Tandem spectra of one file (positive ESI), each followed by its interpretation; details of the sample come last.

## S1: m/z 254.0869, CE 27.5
'55.0185' '7' (C3H3O+ (C5H13NO7 lost)); '55.0550' '7' (C4H7+ (C4H9NO8 lost)); '61.0291' '8' (C2H5O2+ (C6H11NO6 lost)); '69.0341' '13' (C4H5O+ (C4H11NO7 lost)); '71.0134' '76' (C3H3O2+ (C5H13NO6 lost)); '73.0654' '6' (C4H9O+ (C4H7NO7 lost)); '74.0969' '8'; '75.0445' '16' (C3H7O2+ (C5H9NO6 lost)); '85.0289' '25' (C4H5O2+ (C4H11NO6 lost)); '97.0285' '9' (C5H5O2+ (C3H11NO6 lost)); '99.0442' '5' (C5H7O2+ (C3H9NO6 lost)); '101.0236' '6' (C4H5O3+ (C4H11NO5 lost)); '103.0392' '31' (C4H7O3+ (C4H9NO5 lost)); '111.0078' '6' (C5H3O3+ (C3H13NO5 lost)); '113.0237' '5' (C5H5O3+ (C3H11NO5 lost)); '117.0184' '8' (C4H5O4+ (C4H11NO4 lost)); '127.0390' '6' (C6H7O3+ (C2H9NO5 lost)); '131.0338' '61' (C5H7O4+ (C3H9NO4 lost)); '133.0493' '7' (C5H9O4+ (C3H7NO4 lost)); '141.0179' '7' (C6H5O4+ (C2H11NO4 lost)); '145.0128' '7' (C5H5O5+ (C3H11NO3 lost)); '145.0494' '15' (C6H9O4+ (C2H7NO4 lost)); '157.0491' '19' (C7H9O4+ (CH7NO4 lost)); '159.0286' '100' (C6H7O5+ (C2H9NO3 lost)); '188.9241' '14'; '191.0549' '11' (C7H11O6+ (CH5NO2 lost)); '219.0495' '66' (C8H11O7+ (H2O + NH3 lost)); '237.0603' '14' (C8H13O8+ (NH3 lost))
Annotation: C8H16NO8+; most likely C8H12O8 as [M+NH4]+. No structure assigned. Confidence 0.95.
Ranked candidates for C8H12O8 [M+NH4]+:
- COC(=O)C(O)C(O)(CC(=O)O)C(=O)OC: 0.11
- COC(=O)C1OC(O)C(O)OC1C(=O)OC (in silico): 0.04
- something else: 0.85

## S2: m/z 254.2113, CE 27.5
'55.0550' '8' (C4H7+ (C11H21NO2 lost)); '59.0499' '3'; '67.0550' '21' (C5H7+ (C10H21NO2 lost)); '69.0707' '10' (C5H9+ (C10H19NO2 lost)); '71.0498' '45' (C4H7O+ (C11H21NO lost)); '79.0547' '7' (C6H7+ (C9H21NO2 lost)); '81.0704' '21' (C6H9+ (C9H19NO2 lost)); '83.0860' '7' (C6H11+ (C9H17NO2 lost)); '84.0813' '34'; '85.0653' '100' (C5H9O+ (C10H19NO lost)); '91.0544' '7' (C7H7+ (C8H21NO2 lost)); '93.0703' '27' (C7H9+ (C8H19NO2 lost)); '94.0736' '3'; '95.0860' '14' (C7H11+ (C8H17NO2 lost)); '97.0653' '3'; '105.0704' '9' (C8H9+ (C7H19NO2 lost)); '107.0858' '29' (C8H11+ (C7H17NO2 lost)); '109.0651' '3'; '109.1013' '10' (C8H13+ (C7H15NO2 lost)); '119.0852' '9' (C9H11+ (C6H17NO2 lost)); '121.1008' '10' (C9H13+ (C6H15NO2 lost)); '133.1011' '3'; '134.1043' '3'; '135.1169' '5' (C10H15+ (C5H13NO2 lost)); '145.1004' '6'; '149.1325' '9' (C11H17+ (C4H11NO2 lost)); '159.1161' '6' (C12H15+ (C3H13NO2 lost)); '236.1727' '3'
Annotation: The ion is C15H28NO2+. Confidence 1.00.

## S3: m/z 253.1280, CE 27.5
'53.0394' '4'; '55.0186' '3'; '55.0550' '14' (C4H7+ (C6H14O7 lost)); '57.0343' '8' (C3H5O+ (C7H16O6 lost)); '61.0291' '12' (C2H5O2+ (C8H16O5 lost)); '69.0341' '21' (C4H5O+ (C6H16O6 lost)); '71.0496' '1'; '73.0288' '4' (C3H5O2+ (C7H16O5 lost)); '73.0654' '55' (C4H9O+ (C6H12O6 lost)); '81.0340' '9' (C5H5O+ (C5H16O6 lost)); '85.0289' '100' (C4H5O2+ (C6H16O5 lost)); '87.0446' '3'; '91.0394' '3'; '97.0287' '21' (C5H5O2+ (C5H16O5 lost)); '99.0445' '5' (C5H7O2+ (C5H14O5 lost)); '109.0286' '9' (C6H5O2+ (C4H16O5 lost)); '127.0389' '14' (C6H7O3+ (C4H14O4 lost)); '145.0493' '15'; '163.0599' '1'
Annotation: C10H21O7+; most likely C10H20O7 as [M+H]+. No structure assigned. Confidence 0.99.

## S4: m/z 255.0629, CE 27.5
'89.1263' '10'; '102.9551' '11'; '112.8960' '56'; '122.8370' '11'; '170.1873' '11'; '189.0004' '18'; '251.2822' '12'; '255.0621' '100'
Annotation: Unassigned.

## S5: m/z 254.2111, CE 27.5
'55.0551' '22' (C4H7+ (C11H21NO2 lost)); '67.0549' '21' (C5H7+ (C10H21NO2 lost)); '69.0706' '17' (C5H9+ (C10H19NO2 lost)); '79.0548' '29' (C6H7+ (C9H21NO2 lost)); '81.0704' '100' (C6H9+ (C9H19NO2 lost)); '83.0861' '40' (C6H11+ (C9H17NO2 lost)); '91.0546' '18' (C7H7+ (C8H21NO2 lost)); '93.0702' '64' (C7H9+ (C8H19NO2 lost)); '95.0495' '8' (C6H7O+ (C9H21NO lost)); '95.0858' '32' (C7H11+ (C8H17NO2 lost)); '97.0650' '7' (C6H9O+ (C9H19NO lost)); '105.0702' '23' (C8H9+ (C7H19NO2 lost)); '107.0858' '25' (C8H11+ (C7H17NO2 lost)); '109.0649' '8' (C7H9O+ (C8H19NO lost)); '109.1014' '38' (C8H13+ (C7H15NO2 lost)); '111.0808' '12' (C7H11O+ (C8H17NO lost)); '119.0856' '31' (C9H11+ (C6H17NO2 lost)); '121.1013' '17' (C9H13+ (C6H15NO2 lost)); '133.1012' '7' (C10H13+ (C5H15NO2 lost)); '135.1169' '9' (C10H15+ (C5H13NO2 lost)); '137.0960' '44' (C9H13O+ (C6H15NO lost)); '145.1011' '15'; '147.1167' '13'; '155.1062' '14' (C9H15O2+ (C6H13N lost)); '159.1171' '10' (C12H15+ (C3H13NO2 lost)); '163.1118' '10'; '201.1638' '9' (C15H21+ (2 H2O + NH3 lost)); '219.1743' '22' (C15H23O+ (H2O + NH3 lost))
Annotation: C15H28NO2+; most likely C15H24O2 as [M+NH4]+. No structure assigned. Confidence 0.94.

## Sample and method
Species named by the depositors: Illicium henryi
MS platform: Q Exactive
Data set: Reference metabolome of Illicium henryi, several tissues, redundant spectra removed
